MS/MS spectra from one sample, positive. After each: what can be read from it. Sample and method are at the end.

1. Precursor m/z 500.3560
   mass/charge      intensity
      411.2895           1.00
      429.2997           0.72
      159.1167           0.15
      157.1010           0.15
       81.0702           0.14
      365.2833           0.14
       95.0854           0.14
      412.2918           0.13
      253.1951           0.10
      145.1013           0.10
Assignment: Ion C27H50NO7+, likely [M+NH4]+ of C27H46O7; structure open. Likely class: Steroids and steroid derivatives. tR 4.0 min.
Peak assignments: m/z 81.0702 C6H9+ | m/z 95.0854 C7H11+ | m/z 145.1013 C11H13+ | m/z 157.1010 C12H13+ | m/z 159.1167 C12H15+ | m/z 253.1951 C19H25+ | m/z 365.2833 C26H37O+ loss of CH13NO6 | m/z 411.2895 C27H39O3+ loss of H11NO4 | m/z 429.2997 C27H41O4+ loss of H9NO3

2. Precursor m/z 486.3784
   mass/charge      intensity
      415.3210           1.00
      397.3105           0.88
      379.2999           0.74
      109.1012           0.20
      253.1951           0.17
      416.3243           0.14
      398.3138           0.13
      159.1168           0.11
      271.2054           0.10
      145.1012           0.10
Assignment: Ion C27H52NO6+, likely [M+NH4]+ of C27H48O6; structure open. Likely class: Steroids and steroid derivatives. tR 4.0 min.
Peak assignments: m/z 109.1012 C8H13+ | m/z 145.1012 C11H13+ | m/z 159.1168 C12H15+ | m/z 253.1951 C19H25+ | m/z 397.3105 C27H41O2+ loss of H11NO4 | m/z 415.3210 C27H43O3+ loss of H9NO3

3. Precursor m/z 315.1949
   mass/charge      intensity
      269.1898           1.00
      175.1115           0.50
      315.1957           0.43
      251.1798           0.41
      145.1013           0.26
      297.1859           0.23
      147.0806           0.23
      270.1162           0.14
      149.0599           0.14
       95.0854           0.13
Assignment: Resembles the [M+H-H2O]+ spectrum of 7-hydroxy-1,4a-dimethyl-9-oxo-7-propan-2-yl-2,3,4,4b,5,6,10,10a-octahydrophenanthrene-1-carboxylic acid (CC(C)C1(O)C=C2C(=O)CC3C(C)(C(=O)O)CCCC3(C)C2CC1, m/z 317.2111); the precursor differs by -H2. 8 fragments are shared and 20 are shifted. Ion formula C20H27O3+. The formula is firmer than the structure. tR 4.0 min.
Peak assignments: m/z 95.0854 C7H11+ | m/z 145.1013 C11H13+ loss of C9H14O3 | m/z 147.0806 C10H11O+ loss of C10H16O2 | m/z 175.1115 C12H15O+ loss of C8H12O2 | m/z 251.1798 C19H23+ loss of CH2O2 + H2O | m/z 269.1898 C19H25O+ loss of CH2O2 | m/z 297.1859 C20H25O2+ loss of H2O | m/z 315.1957 C20H27O3+ (precursor)

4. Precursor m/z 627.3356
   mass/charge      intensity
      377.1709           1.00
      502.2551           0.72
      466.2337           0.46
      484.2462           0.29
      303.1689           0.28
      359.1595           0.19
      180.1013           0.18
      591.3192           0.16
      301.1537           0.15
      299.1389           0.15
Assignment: Ion C33H47N4O8+, likely [M+H]+ of C33H46N4O8; structure open. tR 3.9 min.
Peak assignments: m/z 180.1013 C10H14NO2+ | m/z 299.1389 C17H19N2O3+ | m/z 301.1537 C17H21N2O3+ | m/z 303.1689 C17H23N2O3+ | m/z 359.1595 C19H23N2O5+ | m/z 377.1709 C19H25N2O6+ | m/z 466.2337 C26H32N3O5+ loss of C7H15NO3 | m/z 502.2551 C26H36N3O7+ loss of C7H11NO | m/z 591.3192 C33H43N4O6+ loss of 2 H2O

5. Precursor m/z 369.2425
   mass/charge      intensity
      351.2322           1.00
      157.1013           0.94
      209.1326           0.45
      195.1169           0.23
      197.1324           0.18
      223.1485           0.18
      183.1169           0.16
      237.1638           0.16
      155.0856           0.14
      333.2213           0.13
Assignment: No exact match. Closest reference: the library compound, CC(C=CC(=O)O)C1CCC2C3C(O)CC4CC(O)CCC4(C)C3CCC12C ([M+H-H2O]+ 373.2737), shifted by -4.0313 (-H4). 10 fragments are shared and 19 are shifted. That gives C24H33O3+. The formula is firmer than the structure. tR 3.9 min.
Peak assignments: m/z 155.0856 C12H11+ | m/z 157.1013 C12H13+ | m/z 183.1169 C14H15+ loss of C10H18O3 | m/z 195.1169 C15H15+ loss of C9H18O3 | m/z 197.1324 C15H17+ loss of C9H16O3 | m/z 209.1326 C16H17+ loss of C8H16O3 | m/z 223.1485 C17H19+ loss of C7H14O3 | m/z 237.1638 C18H21+ loss of C6H12O3 | m/z 333.2213 C24H29O+ loss of 2 H2O | m/z 351.2322 C24H31O2+ loss of H2O

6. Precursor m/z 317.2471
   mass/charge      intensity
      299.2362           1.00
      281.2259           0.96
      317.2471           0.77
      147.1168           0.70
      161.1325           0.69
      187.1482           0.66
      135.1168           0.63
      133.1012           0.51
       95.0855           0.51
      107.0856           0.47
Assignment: Formula C21H32O2, ion [M+H]+. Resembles pregnenolone (O=C(C)C1CCC2C3CC=C4CC(O)CCC4(C)C3CCC12C) but not peak for peak; possibly an isomer. Compound class: Steroids and steroid derivatives. tR 4.1 min.
Peak assignments: m/z 95.0855 C7H11+ | m/z 107.0856 C8H11+ | m/z 133.1012 C10H13+ loss of C11H20O2 | m/z 135.1168 C10H15+ loss of C11H18O2 | m/z 147.1168 C11H15+ loss of C10H18O2 | m/z 161.1325 C12H17+ loss of C9H16O2 | m/z 187.1482 C14H19+ loss of C7H14O2 | m/z 281.2259 C21H29+ loss of 2 H2O | m/z 299.2362 C21H31O+ loss of H2O | m/z 317.2471 C21H33O2+ (precursor)

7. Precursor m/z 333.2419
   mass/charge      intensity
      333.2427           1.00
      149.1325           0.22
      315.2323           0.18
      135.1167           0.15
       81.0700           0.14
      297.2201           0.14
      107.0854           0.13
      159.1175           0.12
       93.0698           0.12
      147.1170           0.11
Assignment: The ion is C21H33O3+. tR 4.0 min.
Peak assignments: m/z 81.0700 C6H9+ | m/z 93.0698 C7H9+ | m/z 107.0854 C8H11+ | m/z 135.1167 C10H15+ loss of C11H18O3 | m/z 147.1170 C11H15+ loss of C10H18O3 | m/z 149.1325 C11H17+ loss of C10H16O3 | m/z 159.1175 C12H15+ loss of C9H18O3 | m/z 297.2201 C21H29O+ loss of 2 H2O | m/z 315.2323 C21H31O2+ loss of H2O | m/z 333.2427 C21H33O3+ (precursor)

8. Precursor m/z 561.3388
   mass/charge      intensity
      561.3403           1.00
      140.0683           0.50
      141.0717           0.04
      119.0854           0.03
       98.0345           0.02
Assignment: No confident match or formula. tR 4.0 min.

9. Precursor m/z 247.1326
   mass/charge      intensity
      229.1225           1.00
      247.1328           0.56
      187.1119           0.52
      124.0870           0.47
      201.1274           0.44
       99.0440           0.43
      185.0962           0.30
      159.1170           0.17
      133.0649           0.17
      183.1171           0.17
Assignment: The ion is C15H19O3+. tR 4.0 min.
Peak assignments: m/z 99.0440 C5H7O2+ loss of C10H12O | m/z 133.0649 C9H9O+ loss of C6H10O2 | m/z 159.1170 C12H15+ loss of C3H4O3 | m/z 183.1171 C14H15+ loss of CH2O2 + H2O | m/z 185.0962 C13H13O+ loss of C2H6O2 | m/z 187.1119 C13H15O+ loss of C2H4O2 | m/z 201.1274 C14H17O+ loss of CH2O2 | m/z 229.1225 C15H17O2+ loss of H2O | m/z 247.1328 C15H19O3+ (precursor)

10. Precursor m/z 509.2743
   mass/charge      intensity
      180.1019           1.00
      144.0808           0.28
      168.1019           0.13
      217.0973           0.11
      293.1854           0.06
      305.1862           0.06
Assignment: Unknown. tR 3.9 min.

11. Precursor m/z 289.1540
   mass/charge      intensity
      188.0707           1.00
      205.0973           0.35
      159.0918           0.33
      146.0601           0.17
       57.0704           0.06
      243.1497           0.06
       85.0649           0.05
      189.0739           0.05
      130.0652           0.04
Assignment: Neutral formula C16H20N2O3 ([M+H]+); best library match Trp-C5:0, SMILES CCCCC(=O)NC(Cc1c[nH]c2ccccc12)C(=O)O. tR 4.0 min.
Peak assignments: m/z 57.0704 C4H9+ (*CCCC) | m/z 85.0649 C5H9O+ (*C(=O)CCCC) | m/z 130.0652 C9H8N+ indolylmethyl (quinolinium) | m/z 146.0601 C9H8NO+ loss of C7H13NO2 | m/z 159.0918 C10H11N2+ tryptophan immonium | m/z 188.0707 C11H10NO2+ (*C(Cc1c[nH]c2ccccc12)C(=O)O) | m/z 205.0973 C11H13N2O2+ (*NC(Cc1c[nH]c2ccccc12)C(=O)O) | m/z 243.1497 C15H19N2O+ loss of CH2O2

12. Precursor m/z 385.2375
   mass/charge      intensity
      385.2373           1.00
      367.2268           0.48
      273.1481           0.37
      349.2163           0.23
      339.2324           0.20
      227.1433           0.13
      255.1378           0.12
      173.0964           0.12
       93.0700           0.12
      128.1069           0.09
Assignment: The ion is C24H33O4+. Likely class: Steroids and steroid derivatives. tR 4.0 min.
Peak assignments: m/z 93.0700 C7H9+ | m/z 173.0964 C12H13O+ | m/z 227.1433 C16H19O+ loss of C8H14O3 | m/z 255.1378 C17H19O2+ loss of C7H14O2 | m/z 273.1481 C17H21O3+ loss of C7H12O | m/z 339.2324 C23H31O2+ loss of CH2O2 | m/z 349.2163 C24H29O2+ loss of 2 H2O | m/z 367.2268 C24H31O3+ loss of H2O | m/z 385.2373 C24H33O4+ (precursor)

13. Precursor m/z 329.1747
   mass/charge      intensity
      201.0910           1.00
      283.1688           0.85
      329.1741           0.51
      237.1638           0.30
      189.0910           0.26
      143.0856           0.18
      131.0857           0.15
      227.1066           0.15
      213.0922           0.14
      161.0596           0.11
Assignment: The ion is C20H25O4+. tR 4.0 min.
Peak assignments: m/z 131.0857 C10H11+ loss of C10H14O4 | m/z 143.0856 C11H11+ loss of C9H14O4 | m/z 161.0596 C10H9O2+ loss of C10H16O2 | m/z 189.0910 C12H13O2+ loss of C8H12O2 | m/z 201.0910 C13H13O2+ loss of C7H12O2 | m/z 213.0922 C14H13O2+ loss of C6H12O2 | m/z 227.1066 C15H15O2+ loss of C5H10O2 | m/z 237.1638 C18H21+ loss of C2H4O4 | m/z 283.1688 C19H23O2+ loss of CH2O2 | m/z 329.1741 C20H25O4+ (precursor)

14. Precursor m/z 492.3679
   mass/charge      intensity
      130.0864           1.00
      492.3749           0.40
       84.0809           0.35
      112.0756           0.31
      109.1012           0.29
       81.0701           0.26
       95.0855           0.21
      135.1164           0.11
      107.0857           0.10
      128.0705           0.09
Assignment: Best ion formula, uncertain: C29H50NO5+. tR 3.9 min.
Peak assignments: m/z 81.0701 C6H9+ | m/z 84.0809 C5H10N+ | m/z 95.0855 C7H11+ | m/z 107.0857 C8H11+ | m/z 109.1012 C8H13+ | m/z 112.0756 C6H10NO+ | m/z 128.0705 C6H10NO2+ | m/z 130.0864 C6H12NO2+ | m/z 135.1164 C10H15+

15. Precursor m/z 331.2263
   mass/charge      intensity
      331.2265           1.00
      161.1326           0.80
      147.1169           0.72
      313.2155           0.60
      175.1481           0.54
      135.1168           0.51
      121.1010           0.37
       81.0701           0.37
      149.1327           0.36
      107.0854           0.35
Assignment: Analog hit: Muricholic acid | CC(CCC(=O)O)C1CCC2C3C(O)C(O)C4CC(O)CCC4(C)C3CCC12C | [M+H-2H2O]+ | delta -42.0470 | -C3H6. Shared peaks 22, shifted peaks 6. That gives C21H31O3+. Treat the relationship as a lead only. tR 4.1 min.
Peak assignments: m/z 81.0701 C6H9+ | m/z 107.0854 C8H11+ | m/z 121.1010 C9H13+ | m/z 135.1168 C10H15+ loss of C11H16O3 | m/z 147.1169 C11H15+ loss of C10H16O3 | m/z 149.1327 C11H17+ loss of C10H14O3 | m/z 161.1326 C12H17+ loss of C9H14O3 | m/z 175.1481 C13H19+ loss of C8H12O3 | m/z 313.2155 C21H29O2+ loss of H2O | m/z 331.2265 C21H31O3+ (precursor)

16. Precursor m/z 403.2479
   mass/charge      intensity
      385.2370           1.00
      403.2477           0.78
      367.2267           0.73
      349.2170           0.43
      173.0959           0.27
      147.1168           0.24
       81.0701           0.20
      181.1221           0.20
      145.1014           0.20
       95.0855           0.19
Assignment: Level 3: related to the [M+H]+ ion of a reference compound, CC(CCC(=O)O)C1CCC2C3C(=O)CC4CC(=O)CCC4(C)C3CCC12C, with +O -H2 (+13.9793 Da). 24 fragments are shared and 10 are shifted. So [M+H]+ of C24H34O5. Most simply CH2 oxidized to a carbonyl, position undetermined. The formula is firmer than the structure. tR 4.0 min.
Peak assignments: m/z 81.0701 C6H9+ | m/z 95.0855 C7H11+ | m/z 145.1014 C11H13+ | m/z 147.1168 C11H15+ | m/z 173.0959 C12H13O+ | m/z 181.1221 C11H17O2+ | m/z 349.2170 C24H29O2+ loss of 3 H2O | m/z 367.2267 C24H31O3+ loss of 2 H2O | m/z 385.2370 C24H33O4+ loss of H2O | m/z 403.2477 C24H35O5+ (precursor)

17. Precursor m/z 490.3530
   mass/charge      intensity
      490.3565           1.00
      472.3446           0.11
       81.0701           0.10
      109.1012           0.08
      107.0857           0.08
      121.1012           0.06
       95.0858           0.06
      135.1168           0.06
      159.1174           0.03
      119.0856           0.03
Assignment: No annotation. tR 4.1 min.

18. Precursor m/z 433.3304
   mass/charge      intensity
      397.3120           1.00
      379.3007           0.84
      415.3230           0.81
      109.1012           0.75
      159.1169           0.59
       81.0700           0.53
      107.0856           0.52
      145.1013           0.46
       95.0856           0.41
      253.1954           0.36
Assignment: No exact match. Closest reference: cholestan-6-oxo-3,5-diol (LMST01010126), CC(C)CCCC(C)C1CCC2C3CC(=O)C4(O)CC(O)CCC4(C)C3CCC12C ([M+H]+ 419.3520), shifted by +13.9793 (+O -H2). 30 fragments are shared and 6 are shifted. That gives C27H44O4 ([M+H]+). Probably CH2 oxidized to a carbonyl; the site is not known. The formula is firmer than the structure. tR 4.0 min.
Peak assignments: m/z 81.0700 C6H9+ | m/z 95.0856 C7H11+ | m/z 107.0856 C8H11+ | m/z 109.1012 C8H13+ | m/z 145.1013 C11H13+ | m/z 159.1169 C12H15+ | m/z 379.3007 C27H39O+ loss of 3 H2O | m/z 397.3120 C27H41O2+ loss of 2 H2O | m/z 415.3230 C27H43O3+ loss of H2O

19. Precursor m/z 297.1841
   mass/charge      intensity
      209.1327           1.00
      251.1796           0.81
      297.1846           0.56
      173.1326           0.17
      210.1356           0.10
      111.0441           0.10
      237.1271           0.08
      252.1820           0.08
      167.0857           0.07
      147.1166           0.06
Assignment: Ion C20H25O2+, likely [M+H]+ of C20H24O2; structure open. tR 4.1 min.
Peak assignments: m/z 111.0441 C6H7O2+ loss of C14H18 | m/z 147.1166 C11H15+ loss of C9H10O2 | m/z 167.0857 C13H11+ loss of C7H14O2 | m/z 173.1326 C13H17+ loss of C7H8O2 | m/z 209.1327 C16H17+ loss of C4H8O2 | m/z 237.1271 C17H17O+ loss of C3H8O | m/z 251.1796 C19H23+ loss of CH2O2 | m/z 297.1846 C20H25O2+ (precursor)
Chance of each structure for C20H24O2 [M+H]+: CC(C)c1ccc2c(c1)CCC1C3=C(CCC21C)C(=O)OC3: 44% | none of these: 56%

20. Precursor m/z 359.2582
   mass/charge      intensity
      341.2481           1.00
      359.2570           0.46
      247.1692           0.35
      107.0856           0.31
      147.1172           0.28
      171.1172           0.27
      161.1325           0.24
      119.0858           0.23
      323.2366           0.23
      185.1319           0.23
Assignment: The ion is C23H35O3+. Likely class: Steroids and steroid derivatives. tR 4.1 min.
Peak assignments: m/z 107.0856 C8H11+ | m/z 119.0858 C9H11+ | m/z 147.1172 C11H15+ | m/z 161.1325 C12H17+ loss of C11H18O3 | m/z 171.1172 C13H15+ loss of C10H20O3 | m/z 185.1319 C14H17+ loss of C9H18O3 | m/z 247.1692 C16H23O2+ loss of C7H12O | m/z 323.2366 C23H31O+ loss of 2 H2O | m/z 341.2481 C23H33O2+ loss of H2O | m/z 359.2570 C23H35O3+ (precursor)

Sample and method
Organism or sample type: Rattus norvegicus
MS platform: maXis
Preparation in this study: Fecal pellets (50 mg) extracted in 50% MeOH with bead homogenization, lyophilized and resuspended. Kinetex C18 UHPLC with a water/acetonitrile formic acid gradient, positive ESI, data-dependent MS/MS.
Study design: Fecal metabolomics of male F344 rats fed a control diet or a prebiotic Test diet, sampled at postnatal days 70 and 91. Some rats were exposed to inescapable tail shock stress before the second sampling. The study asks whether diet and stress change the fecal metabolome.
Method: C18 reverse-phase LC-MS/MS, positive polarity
Material: feces
Dataset: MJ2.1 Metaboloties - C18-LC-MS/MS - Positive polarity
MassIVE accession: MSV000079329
